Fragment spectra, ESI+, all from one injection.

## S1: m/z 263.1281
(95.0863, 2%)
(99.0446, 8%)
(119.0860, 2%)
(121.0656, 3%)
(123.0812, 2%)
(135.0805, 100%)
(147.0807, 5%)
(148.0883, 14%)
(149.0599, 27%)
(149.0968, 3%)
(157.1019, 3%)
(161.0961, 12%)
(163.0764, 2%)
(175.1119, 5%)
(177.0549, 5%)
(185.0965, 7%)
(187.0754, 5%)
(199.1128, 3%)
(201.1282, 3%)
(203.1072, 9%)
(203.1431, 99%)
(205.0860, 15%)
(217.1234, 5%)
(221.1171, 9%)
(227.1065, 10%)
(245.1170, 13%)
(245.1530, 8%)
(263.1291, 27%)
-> Composition C15H19O4+; not identified further. (p = 0.99). tR 268 s.
Fragment ions: m/z 263.1291 precursor; m/z 245.1170 C15H17O3+; m/z 227.1065 C15H15O2+; m/z 221.1171 C13H17O3+; m/z 217.1234 C14H17O2+; m/z 205.0860 C12H13O3+; m/z 203.1072 C13H15O2+; m/z 187.0754 C12H11O2+; m/z 185.0965 C13H13O+; m/z 177.0549 C10H9O3+; m/z 175.1119 C12H15O+; m/z 161.0961 C11H13O+; m/z 149.0599 C9H9O2+; m/z 148.0883 C10H12O+•; m/z 147.0807 C10H11O+; m/z 135.0805 C9H11O+; m/z 99.0446 C5H7O2+

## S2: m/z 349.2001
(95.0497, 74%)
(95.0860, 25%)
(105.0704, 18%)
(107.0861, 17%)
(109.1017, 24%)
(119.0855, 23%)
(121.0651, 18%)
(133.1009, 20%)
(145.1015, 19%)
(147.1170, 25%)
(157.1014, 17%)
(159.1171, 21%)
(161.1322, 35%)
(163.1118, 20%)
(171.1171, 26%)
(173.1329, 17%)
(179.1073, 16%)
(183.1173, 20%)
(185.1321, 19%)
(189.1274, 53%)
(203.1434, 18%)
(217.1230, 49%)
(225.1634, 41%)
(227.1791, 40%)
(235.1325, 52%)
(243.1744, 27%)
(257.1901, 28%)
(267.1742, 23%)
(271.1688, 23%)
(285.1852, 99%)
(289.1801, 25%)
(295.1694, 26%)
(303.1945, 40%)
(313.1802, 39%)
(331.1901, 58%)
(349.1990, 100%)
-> No annotation. tR 272 s.

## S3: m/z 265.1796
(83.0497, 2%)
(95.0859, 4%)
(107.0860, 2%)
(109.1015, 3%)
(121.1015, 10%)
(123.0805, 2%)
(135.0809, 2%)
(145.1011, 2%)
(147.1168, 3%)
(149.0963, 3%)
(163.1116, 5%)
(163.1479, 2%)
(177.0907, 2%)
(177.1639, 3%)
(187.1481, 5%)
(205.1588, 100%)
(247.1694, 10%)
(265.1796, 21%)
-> Composition C16H25O3+; not identified further. (p = 1.00). tR 272 s.
Fragment ions: m/z 265.1796 precursor; m/z 247.1694 C16H23O2+; m/z 205.1588 C14H21O+; m/z 187.1481 C14H19+; m/z 163.1116 C11H15O+

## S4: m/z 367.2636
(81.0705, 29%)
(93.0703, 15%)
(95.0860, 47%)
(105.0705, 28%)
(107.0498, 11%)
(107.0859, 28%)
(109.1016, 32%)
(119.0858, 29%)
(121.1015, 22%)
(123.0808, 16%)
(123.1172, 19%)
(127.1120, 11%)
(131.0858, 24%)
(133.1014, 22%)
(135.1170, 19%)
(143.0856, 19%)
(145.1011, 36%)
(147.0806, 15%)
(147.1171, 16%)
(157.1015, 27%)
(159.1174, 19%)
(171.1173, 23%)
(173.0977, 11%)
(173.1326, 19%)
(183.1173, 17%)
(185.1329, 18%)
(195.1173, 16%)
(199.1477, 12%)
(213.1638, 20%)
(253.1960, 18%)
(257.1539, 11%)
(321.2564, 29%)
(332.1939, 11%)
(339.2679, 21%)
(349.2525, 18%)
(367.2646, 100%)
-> Composition C25H35O2+; not identified further. Likely class: Prenol lipids. (p = 0.99). tR 273 s.
Fragment ions: m/z 367.2646 precursor; m/z 349.2525 C25H33O+; m/z 339.2679 C24H35O+; m/z 257.1539 C17H21O2+; m/z 253.1960 C19H25+; m/z 213.1638 C16H21+; m/z 199.1477 C15H19+; m/z 195.1173 C15H15+; m/z 185.1329 C14H17+; m/z 183.1173 C14H15+; m/z 173.1326 C13H17+; m/z 171.1173 C13H15+; m/z 159.1174 C12H15+; m/z 157.1015 C12H13+; m/z 147.1171 C11H15+; m/z 147.0806 C10H11O+; m/z 145.1011 C11H13+; m/z 143.0856 C11H11+; m/z 135.1170 C10H15+; m/z 133.1014 C10H13+; m/z 131.0858 C10H11+; m/z 127.1120 C8H15O+; m/z 123.1172 C9H15+; m/z 123.0808 C8H11O+; m/z 119.0858 C9H11+; m/z 109.1016 C8H13+; m/z 107.0859 C8H11+; m/z 107.0498 C7H7O+; m/z 105.0705 C8H9+; m/z 95.0860 C7H11+; m/z 93.0703 C7H9+; m/z 81.0705 C6H9+

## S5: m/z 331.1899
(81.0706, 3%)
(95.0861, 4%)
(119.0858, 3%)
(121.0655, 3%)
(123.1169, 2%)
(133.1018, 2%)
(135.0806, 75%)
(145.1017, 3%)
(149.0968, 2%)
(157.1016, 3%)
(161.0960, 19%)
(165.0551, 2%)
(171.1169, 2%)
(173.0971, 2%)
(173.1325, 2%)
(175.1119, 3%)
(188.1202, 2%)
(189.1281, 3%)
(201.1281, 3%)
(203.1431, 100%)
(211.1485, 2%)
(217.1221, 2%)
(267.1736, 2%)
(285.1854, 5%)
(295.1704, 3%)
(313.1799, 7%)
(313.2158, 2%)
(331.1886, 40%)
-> Composition C20H27O4+; not identified further. (p = 1.00). tR 280 s.
Fragment ions: m/z 331.1886 precursor; m/z 313.1799 C20H25O3+; m/z 285.1854 C19H25O2+; m/z 203.1431 C14H19O+; m/z 161.0960 C11H13O+; m/z 135.0806 C9H11O+; m/z 95.0861 C7H11+

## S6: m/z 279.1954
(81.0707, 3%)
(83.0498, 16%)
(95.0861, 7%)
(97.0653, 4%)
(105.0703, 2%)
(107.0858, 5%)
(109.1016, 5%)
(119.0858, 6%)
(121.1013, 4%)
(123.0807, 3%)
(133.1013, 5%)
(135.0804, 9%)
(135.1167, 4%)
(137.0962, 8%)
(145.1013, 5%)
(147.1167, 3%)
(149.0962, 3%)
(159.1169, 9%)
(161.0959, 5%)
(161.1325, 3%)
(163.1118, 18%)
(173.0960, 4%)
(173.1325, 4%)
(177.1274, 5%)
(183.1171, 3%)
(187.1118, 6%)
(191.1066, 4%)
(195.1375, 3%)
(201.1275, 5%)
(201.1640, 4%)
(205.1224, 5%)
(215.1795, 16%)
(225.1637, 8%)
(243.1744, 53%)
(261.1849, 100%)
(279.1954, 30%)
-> Ion C17H27O3+, likely [M+H]+ of C17H26O3; structure open. (p = 0.91). tR 281 s.
Fragment ions: m/z 279.1954 precursor; m/z 261.1849 C17H25O2+; m/z 243.1744 C17H23O+; m/z 225.1637 C17H21+; m/z 215.1795 C16H23+; m/z 205.1224 C13H17O2+; m/z 201.1275 C14H17O+; m/z 177.1274 C12H17O+; m/z 173.1325 C13H17+; m/z 163.1118 C11H15O+; m/z 161.0959 C11H13O+; m/z 159.1169 C12H15+; m/z 145.1013 C11H13+; m/z 137.0962 C9H13O+; m/z 135.1167 C10H15+; m/z 135.0804 C9H11O+; m/z 133.1013 C10H13+; m/z 119.0858 C9H11+; m/z 109.1016 C8H13+; m/z 107.0858 C8H11+; m/z 95.0861 C7H11+; m/z 83.0498 C5H7O+

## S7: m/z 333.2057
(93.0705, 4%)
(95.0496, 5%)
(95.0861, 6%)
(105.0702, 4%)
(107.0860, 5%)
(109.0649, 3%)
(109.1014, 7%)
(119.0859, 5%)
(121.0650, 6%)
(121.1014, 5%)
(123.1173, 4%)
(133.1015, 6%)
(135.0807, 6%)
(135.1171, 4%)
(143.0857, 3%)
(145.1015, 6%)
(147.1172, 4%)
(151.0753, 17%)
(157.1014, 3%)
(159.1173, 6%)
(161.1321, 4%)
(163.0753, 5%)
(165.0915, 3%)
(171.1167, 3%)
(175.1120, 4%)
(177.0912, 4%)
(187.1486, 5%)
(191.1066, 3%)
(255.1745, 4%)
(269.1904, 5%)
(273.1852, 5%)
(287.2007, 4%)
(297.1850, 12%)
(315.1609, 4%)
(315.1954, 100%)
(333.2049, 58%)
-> Composition C20H29O4+; not identified further. (p = 0.99). tR 286 s.
Fragment ions: m/z 333.2049 precursor; m/z 315.1954 C20H27O3+; m/z 297.1850 C20H25O2+; m/z 287.2007 C19H27O2+; m/z 273.1852 C18H25O2+; m/z 269.1904 C19H25O+; m/z 255.1745 C18H23O+; m/z 187.1486 C14H19+; m/z 163.0753 C10H11O2+; m/z 159.1173 C12H15+; m/z 151.0753 C9H11O2+; m/z 147.1172 C11H15+; m/z 145.1015 C11H13+; m/z 135.0807 C9H11O+; m/z 133.1015 C10H13+; m/z 121.0650 C8H9O+; m/z 119.0859 C9H11+; m/z 109.1014 C8H13+; m/z 107.0860 C8H11+; m/z 95.0861 C7H11+; m/z 95.0496 C6H7O+; m/z 93.0705 C7H9+

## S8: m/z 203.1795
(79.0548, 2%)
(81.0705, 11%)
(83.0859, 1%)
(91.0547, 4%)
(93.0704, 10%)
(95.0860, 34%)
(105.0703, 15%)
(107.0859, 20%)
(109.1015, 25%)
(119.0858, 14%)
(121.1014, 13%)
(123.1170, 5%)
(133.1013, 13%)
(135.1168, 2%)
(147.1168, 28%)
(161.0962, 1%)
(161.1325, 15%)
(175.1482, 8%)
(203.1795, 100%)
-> Composition C15H23+; not identified further. (p = 1.00). tR 286 s.
Fragment ions: m/z 203.1795 precursor; m/z 175.1482 C13H19+; m/z 161.1325 C12H17+; m/z 147.1168 C11H15+; m/z 135.1168 C10H15+; m/z 133.1013 C10H13+; m/z 123.1170 C9H15+; m/z 119.0858 C9H11+; m/z 109.1015 C8H13+; m/z 107.0859 C8H11+; m/z 105.0703 C8H9+; m/z 95.0860 C7H11+; m/z 93.0704 C7H9+; m/z 91.0547 C7H7+; m/z 81.0705 C6H9+; m/z 79.0548 C6H7+

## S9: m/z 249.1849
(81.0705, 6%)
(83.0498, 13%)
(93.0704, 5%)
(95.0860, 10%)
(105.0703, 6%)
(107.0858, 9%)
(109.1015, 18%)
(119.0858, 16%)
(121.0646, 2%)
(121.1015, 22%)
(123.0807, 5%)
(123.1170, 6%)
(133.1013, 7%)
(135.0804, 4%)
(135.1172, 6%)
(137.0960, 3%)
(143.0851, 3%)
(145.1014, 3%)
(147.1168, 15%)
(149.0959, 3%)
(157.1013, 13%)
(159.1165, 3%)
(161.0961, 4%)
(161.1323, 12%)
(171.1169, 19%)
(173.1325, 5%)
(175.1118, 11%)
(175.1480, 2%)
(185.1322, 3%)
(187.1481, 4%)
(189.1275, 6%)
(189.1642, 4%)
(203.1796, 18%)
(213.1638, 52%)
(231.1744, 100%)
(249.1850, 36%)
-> Ion C16H25O2+, likely [M+H]+ of C16H24O2; structure open. (p = 0.82). tR 287 s.
Fragment ions: m/z 249.1850 precursor; m/z 231.1744 C16H23O+; m/z 213.1638 C16H21+; m/z 203.1796 C15H23+; m/z 189.1275 C13H17O+; m/z 187.1481 C14H19+; m/z 175.1118 C12H15O+; m/z 173.1325 C13H17+; m/z 171.1169 C13H15+; m/z 161.1323 C12H17+; m/z 161.0961 C11H13O+; m/z 147.1168 C11H15+; m/z 135.1172 C10H15+; m/z 135.0804 C9H11O+; m/z 133.1013 C10H13+; m/z 123.1170 C9H15+; m/z 123.0807 C8H11O+; m/z 119.0858 C9H11+; m/z 109.1015 C8H13+; m/z 107.0858 C8H11+; m/z 105.0703 C8H9+; m/z 95.0860 C7H11+; m/z 93.0704 C7H9+; m/z 83.0498 C5H7O+; m/z 81.0705 C6H9+

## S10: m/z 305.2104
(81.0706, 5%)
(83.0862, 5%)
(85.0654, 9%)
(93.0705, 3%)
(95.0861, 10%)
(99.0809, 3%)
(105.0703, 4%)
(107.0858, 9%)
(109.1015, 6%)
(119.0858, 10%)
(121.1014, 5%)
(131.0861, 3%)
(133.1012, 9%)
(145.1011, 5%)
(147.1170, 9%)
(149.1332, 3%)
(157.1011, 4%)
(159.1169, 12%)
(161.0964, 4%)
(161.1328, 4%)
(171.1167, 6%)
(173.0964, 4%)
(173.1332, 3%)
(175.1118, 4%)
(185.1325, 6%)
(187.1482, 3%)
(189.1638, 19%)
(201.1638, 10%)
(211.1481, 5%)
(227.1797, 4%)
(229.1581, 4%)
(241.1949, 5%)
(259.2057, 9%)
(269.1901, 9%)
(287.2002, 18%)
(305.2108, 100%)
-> Composition C19H29O3+; not identified further. (p = 1.00). tR 290 s.
Fragment ions: m/z 305.2108 precursor; m/z 287.2002 C19H27O2+; m/z 269.1901 C19H25O+; m/z 259.2057 C18H27O+; m/z 241.1949 C18H25+; m/z 227.1797 C17H23+; m/z 211.1481 C16H19+; m/z 201.1638 C15H21+; m/z 189.1638 C14H21+; m/z 187.1482 C14H19+; m/z 185.1325 C14H17+; m/z 175.1118 C12H15O+; m/z 173.1332 C13H17+; m/z 173.0964 C12H13O+; m/z 171.1167 C13H15+; m/z 161.1328 C12H17+; m/z 161.0964 C11H13O+; m/z 159.1169 C12H15+; m/z 157.1011 C12H13+; m/z 149.1332 C11H17+; m/z 147.1170 C11H15+; m/z 145.1011 C11H13+; m/z 133.1012 C10H13+; m/z 131.0861 C10H11+; m/z 119.0858 C9H11+; m/z 109.1015 C8H13+; m/z 107.0858 C8H11+; m/z 105.0703 C8H9+; m/z 99.0809 C6H11O+; m/z 95.0861 C7H11+; m/z 93.0705 C7H9+; m/z 85.0654 C5H9O+; m/z 83.0862 C6H11+; m/z 81.0706 C6H9+

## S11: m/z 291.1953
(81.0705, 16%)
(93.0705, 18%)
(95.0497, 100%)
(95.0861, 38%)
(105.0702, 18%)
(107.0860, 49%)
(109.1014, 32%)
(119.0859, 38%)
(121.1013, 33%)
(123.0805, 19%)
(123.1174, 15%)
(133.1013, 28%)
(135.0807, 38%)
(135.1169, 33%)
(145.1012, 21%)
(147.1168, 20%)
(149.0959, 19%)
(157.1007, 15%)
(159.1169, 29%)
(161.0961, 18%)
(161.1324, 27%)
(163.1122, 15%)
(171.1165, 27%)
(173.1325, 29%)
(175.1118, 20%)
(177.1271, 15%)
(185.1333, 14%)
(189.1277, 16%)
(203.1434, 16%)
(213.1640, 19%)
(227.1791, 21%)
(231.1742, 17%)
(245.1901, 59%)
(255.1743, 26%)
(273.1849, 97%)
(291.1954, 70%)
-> Composition C18H27O3+; not identified further. (p = 0.98). tR 291 s.
Fragment ions: m/z 291.1954 precursor; m/z 273.1849 C18H25O2+; m/z 255.1743 C18H23O+; m/z 245.1901 C17H25O+; m/z 231.1742 C16H23O+; m/z 227.1791 C17H23+; m/z 213.1640 C16H21+; m/z 203.1434 C14H19O+; m/z 189.1277 C13H17O+; m/z 185.1333 C14H17+; m/z 177.1271 C12H17O+; m/z 175.1118 C12H15O+; m/z 173.1325 C13H17+; m/z 171.1165 C13H15+; m/z 163.1122 C11H15O+; m/z 161.1324 C12H17+; m/z 161.0961 C11H13O+; m/z 159.1169 C12H15+; m/z 157.1007 C12H13+; m/z 149.0959 C10H13O+; m/z 147.1168 C11H15+; m/z 145.1012 C11H13+; m/z 135.1169 C10H15+; m/z 135.0807 C9H11O+; m/z 133.1013 C10H13+; m/z 123.1174 C9H15+; m/z 123.0805 C8H11O+; m/z 119.0859 C9H11+; m/z 109.1014 C8H13+; m/z 107.0860 C8H11+; m/z 105.0702 C8H9+; m/z 95.0861 C7H11+; m/z 95.0497 C6H7O+; m/z 93.0705 C7H9+; m/z 81.0705 C6H9+

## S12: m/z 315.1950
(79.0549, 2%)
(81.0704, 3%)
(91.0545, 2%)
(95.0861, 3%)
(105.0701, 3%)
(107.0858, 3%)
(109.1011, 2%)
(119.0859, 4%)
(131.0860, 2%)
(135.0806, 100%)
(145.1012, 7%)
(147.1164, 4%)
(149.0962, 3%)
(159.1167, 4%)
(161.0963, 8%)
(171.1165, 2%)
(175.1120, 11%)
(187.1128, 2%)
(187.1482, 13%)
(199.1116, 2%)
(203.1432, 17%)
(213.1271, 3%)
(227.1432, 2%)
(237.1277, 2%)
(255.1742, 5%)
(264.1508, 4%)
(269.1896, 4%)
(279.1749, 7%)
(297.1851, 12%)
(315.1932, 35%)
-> Composition C20H27O3+; not identified further. (p = 0.99). tR 291 s.
Fragment ions: m/z 315.1932 precursor; m/z 297.1851 C20H25O2+; m/z 279.1749 C20H23O+; m/z 255.1742 C18H23O+; m/z 203.1432 C14H19O+; m/z 187.1482 C14H19+; m/z 175.1120 C12H15O+; m/z 161.0963 C11H13O+; m/z 145.1012 C11H13+; m/z 135.0806 C9H11O+; m/z 119.0859 C9H11+

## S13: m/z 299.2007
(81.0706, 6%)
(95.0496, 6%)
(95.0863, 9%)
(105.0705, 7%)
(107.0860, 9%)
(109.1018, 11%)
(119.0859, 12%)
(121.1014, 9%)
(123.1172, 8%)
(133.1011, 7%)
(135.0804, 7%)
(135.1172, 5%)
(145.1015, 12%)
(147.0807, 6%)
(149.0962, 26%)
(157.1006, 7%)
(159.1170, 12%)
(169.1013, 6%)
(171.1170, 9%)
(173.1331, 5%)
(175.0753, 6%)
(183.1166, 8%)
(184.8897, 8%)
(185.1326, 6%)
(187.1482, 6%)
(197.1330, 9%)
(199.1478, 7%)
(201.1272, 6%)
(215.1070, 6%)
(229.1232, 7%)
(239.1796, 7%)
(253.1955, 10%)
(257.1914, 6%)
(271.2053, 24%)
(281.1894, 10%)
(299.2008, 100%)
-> Composition C20H27O2+; not identified further. (p = 1.00). tR 293 s.
Fragment ions: m/z 299.2008 precursor; m/z 281.1894 C20H25O+; m/z 271.2053 C19H27O+; m/z 257.1914 C18H25O+; m/z 253.1955 C19H25+; m/z 239.1796 C18H23+; m/z 229.1232 C15H17O2+; m/z 215.1070 C14H15O2+; m/z 201.1272 C14H17O+; m/z 199.1478 C15H19+; m/z 197.1330 C15H17+; m/z 187.1482 C14H19+; m/z 185.1326 C14H17+; m/z 183.1166 C14H15+; m/z 175.0753 C11H11O2+; m/z 173.1331 C13H17+; m/z 171.1170 C13H15+; m/z 169.1013 C13H13+; m/z 159.1170 C12H15+; m/z 157.1006 C12H13+; m/z 149.0962 C10H13O+; m/z 147.0807 C10H11O+; m/z 145.1015 C11H13+; m/z 135.1172 C10H15+; m/z 135.0804 C9H11O+; m/z 133.1011 C10H13+; m/z 123.1172 C9H15+; m/z 119.0859 C9H11+; m/z 109.1018 C8H13+; m/z 107.0860 C8H11+; m/z 105.0705 C8H9+; m/z 95.0863 C7H11+; m/z 95.0496 C6H7O+; m/z 81.0706 C6H9+

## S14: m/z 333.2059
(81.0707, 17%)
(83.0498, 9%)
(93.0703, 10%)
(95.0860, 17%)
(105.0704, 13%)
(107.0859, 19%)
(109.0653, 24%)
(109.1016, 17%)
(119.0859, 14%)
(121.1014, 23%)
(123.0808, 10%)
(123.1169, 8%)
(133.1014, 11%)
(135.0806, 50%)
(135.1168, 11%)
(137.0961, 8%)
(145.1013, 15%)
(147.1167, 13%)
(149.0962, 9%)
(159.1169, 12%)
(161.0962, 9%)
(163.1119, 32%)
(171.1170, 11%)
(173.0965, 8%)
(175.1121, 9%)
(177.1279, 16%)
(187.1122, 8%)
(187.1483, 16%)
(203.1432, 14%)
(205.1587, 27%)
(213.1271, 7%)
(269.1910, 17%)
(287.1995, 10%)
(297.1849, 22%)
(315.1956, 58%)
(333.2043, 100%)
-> Not annotated. tR 294 s.

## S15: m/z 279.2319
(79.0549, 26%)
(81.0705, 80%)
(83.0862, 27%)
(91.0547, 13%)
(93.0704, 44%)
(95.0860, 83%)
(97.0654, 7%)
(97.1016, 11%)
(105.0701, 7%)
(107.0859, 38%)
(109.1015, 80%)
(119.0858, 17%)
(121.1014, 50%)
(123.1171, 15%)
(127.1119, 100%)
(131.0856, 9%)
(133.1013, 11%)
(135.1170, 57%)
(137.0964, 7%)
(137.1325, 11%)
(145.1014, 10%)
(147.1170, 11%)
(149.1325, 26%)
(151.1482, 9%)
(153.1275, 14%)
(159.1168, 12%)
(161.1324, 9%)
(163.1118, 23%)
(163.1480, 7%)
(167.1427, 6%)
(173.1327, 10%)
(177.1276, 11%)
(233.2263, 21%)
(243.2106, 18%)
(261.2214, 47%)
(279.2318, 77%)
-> Composition C18H31O2+; not identified further. Likely class: Fatty Acyls. (p = 1.00). tR 299 s.
Fragment ions: m/z 279.2318 precursor; m/z 261.2214 C18H29O+; m/z 243.2106 C18H27+; m/z 233.2263 C17H29+; m/z 177.1276 C12H17O+; m/z 167.1427 C11H19O+; m/z 163.1480 C12H19+; m/z 163.1118 C11H15O+; m/z 161.1324 C12H17+; m/z 153.1275 C10H17O+; m/z 151.1482 C11H19+; m/z 149.1325 C11H17+; m/z 147.1170 C11H15+; m/z 145.1014 C11H13+; m/z 137.1325 C10H17+; m/z 137.0964 C9H13O+; m/z 135.1170 C10H15+; m/z 133.1013 C10H13+; m/z 131.0856 C10H11+; m/z 127.1119 C8H15O+; m/z 123.1171 C9H15+; m/z 119.0858 C9H11+; m/z 109.1015 C8H13+; m/z 107.0859 C8H11+; m/z 105.0701 C8H9+; m/z 97.1016 C7H13+; m/z 97.0654 C6H9O+; m/z 95.0860 C7H11+; m/z 93.0704 C7H9+; m/z 91.0547 C7H7+; m/z 83.0862 C6H11+; m/z 81.0705 C6H9+; m/z 79.0549 C6H7+

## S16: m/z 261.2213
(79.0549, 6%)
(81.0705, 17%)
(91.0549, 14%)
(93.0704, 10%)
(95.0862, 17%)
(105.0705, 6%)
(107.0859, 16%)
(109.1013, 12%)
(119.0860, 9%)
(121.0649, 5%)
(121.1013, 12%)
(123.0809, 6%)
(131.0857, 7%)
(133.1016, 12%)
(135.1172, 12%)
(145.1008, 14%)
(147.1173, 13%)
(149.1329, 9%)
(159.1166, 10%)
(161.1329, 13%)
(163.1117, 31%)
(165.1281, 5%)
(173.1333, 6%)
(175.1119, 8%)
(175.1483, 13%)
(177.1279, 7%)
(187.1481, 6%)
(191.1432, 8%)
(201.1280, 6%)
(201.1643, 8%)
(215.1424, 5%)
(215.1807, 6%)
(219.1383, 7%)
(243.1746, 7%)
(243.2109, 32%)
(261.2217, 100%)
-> Composition C18H29O+; not identified further. (p = 1.00). tR 299 s.
Fragment ions: m/z 261.2217 precursor; m/z 243.2109 C18H27+; m/z 215.1807 C16H23+; m/z 201.1643 C15H21+; m/z 191.1432 C13H19O+; m/z 187.1481 C14H19+; m/z 177.1279 C12H17O+; m/z 175.1483 C13H19+; m/z 175.1119 C12H15O+; m/z 173.1333 C13H17+; m/z 165.1281 C11H17O+; m/z 163.1117 C11H15O+; m/z 161.1329 C12H17+; m/z 159.1166 C12H15+; m/z 149.1329 C11H17+; m/z 147.1173 C11H15+; m/z 145.1008 C11H13+; m/z 135.1172 C10H15+; m/z 133.1016 C10H13+; m/z 131.0857 C10H11+; m/z 123.0809 C8H11O+; m/z 121.0649 C8H9O+; m/z 119.0860 C9H11+; m/z 109.1013 C8H13+; m/z 107.0859 C8H11+; m/z 105.0705 C8H9+; m/z 95.0862 C7H11+; m/z 93.0704 C7H9+; m/z 91.0549 C7H7+; m/z 81.0705 C6H9+; m/z 79.0549 C6H7+

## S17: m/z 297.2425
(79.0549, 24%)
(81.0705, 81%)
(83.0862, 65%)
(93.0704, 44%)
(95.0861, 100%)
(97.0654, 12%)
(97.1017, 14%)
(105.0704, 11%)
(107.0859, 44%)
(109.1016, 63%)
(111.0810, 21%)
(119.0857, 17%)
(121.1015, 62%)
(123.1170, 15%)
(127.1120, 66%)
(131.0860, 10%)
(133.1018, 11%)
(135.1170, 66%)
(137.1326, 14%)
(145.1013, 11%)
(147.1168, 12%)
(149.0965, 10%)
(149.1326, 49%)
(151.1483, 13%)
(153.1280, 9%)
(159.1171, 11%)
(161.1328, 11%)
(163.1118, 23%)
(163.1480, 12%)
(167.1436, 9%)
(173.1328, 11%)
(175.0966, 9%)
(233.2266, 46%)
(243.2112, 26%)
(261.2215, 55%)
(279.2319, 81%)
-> Composition C18H33O3+; not identified further. (p = 1.00). tR 300 s.
Fragment ions: m/z 279.2319 C18H31O2+; m/z 261.2215 C18H29O+; m/z 243.2112 C18H27+; m/z 233.2266 C17H29+; m/z 167.1436 C11H19O+; m/z 163.1480 C12H19+; m/z 163.1118 C11H15O+; m/z 161.1328 C12H17+; m/z 159.1171 C12H15+; m/z 153.1280 C10H17O+; m/z 151.1483 C11H19+; m/z 149.1326 C11H17+; m/z 149.0965 C10H13O+; m/z 147.1168 C11H15+; m/z 145.1013 C11H13+; m/z 137.1326 C10H17+; m/z 135.1170 C10H15+; m/z 133.1018 C10H13+; m/z 131.0860 C10H11+; m/z 127.1120 C8H15O+; m/z 123.1170 C9H15+; m/z 119.0857 C9H11+; m/z 111.0810 C7H11O+; m/z 109.1016 C8H13+; m/z 107.0859 C8H11+; m/z 105.0704 C8H9+; m/z 97.1017 C7H13+; m/z 97.0654 C6H9O+; m/z 95.0861 C7H11+; m/z 93.0704 C7H9+; m/z 83.0862 C6H11+; m/z 81.0705 C6H9+; m/z 79.0549 C6H7+

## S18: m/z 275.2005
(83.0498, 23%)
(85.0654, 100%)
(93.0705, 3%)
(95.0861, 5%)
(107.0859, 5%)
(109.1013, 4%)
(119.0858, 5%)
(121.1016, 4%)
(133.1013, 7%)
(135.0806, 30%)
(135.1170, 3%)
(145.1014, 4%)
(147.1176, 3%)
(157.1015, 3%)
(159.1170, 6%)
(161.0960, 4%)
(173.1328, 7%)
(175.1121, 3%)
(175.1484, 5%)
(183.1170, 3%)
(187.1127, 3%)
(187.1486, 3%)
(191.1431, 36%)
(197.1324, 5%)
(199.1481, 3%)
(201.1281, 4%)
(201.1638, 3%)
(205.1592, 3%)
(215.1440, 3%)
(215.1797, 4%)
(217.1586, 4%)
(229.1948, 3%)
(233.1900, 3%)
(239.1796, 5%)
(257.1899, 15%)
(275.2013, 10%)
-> Composition C18H27O2+; not identified further. (p = 0.99). tR 301 s.
Possible structures for C18H26O2 [M+H]+ (probability): CC(=O)C=CC=C(C)C=CC12OC1(C)CCCC2(C)C 0.30; CC(=O)C=CC=C(C)C=CC1=C(C)C(O)CCC1(C)C 0.08; CC(=O)CCC=C(C)C=CC1C(C)=CC(=O)CC1(C)C 0.04; not listed 0.58
Fragment ions: m/z 275.2013 precursor; m/z 257.1899 C18H25O+; m/z 239.1796 C18H23+; m/z 215.1797 C16H23+; m/z 197.1324 C15H17+; m/z 191.1431 C13H19O+; m/z 175.1484 C13H19+; m/z 173.1328 C13H17+; m/z 161.0960 C11H13O+; m/z 159.1170 C12H15+; m/z 145.1014 C11H13+; m/z 135.0806 C9H11O+; m/z 133.1013 C10H13+; m/z 119.0858 C9H11+; m/z 107.0859 C8H11+; m/z 95.0861 C7H11+; m/z 85.0654 C5H9O+; m/z 83.0498 C5H7O+

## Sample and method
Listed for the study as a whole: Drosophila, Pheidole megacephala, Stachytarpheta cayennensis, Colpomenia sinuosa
MS platform: Q Exactive
Preparation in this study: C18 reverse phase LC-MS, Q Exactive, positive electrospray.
Latitude and longitude as deposited: 21.62 N, 158.01 W
Method: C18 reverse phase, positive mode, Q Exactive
Extract: methanol-water (7:3)
Dataset: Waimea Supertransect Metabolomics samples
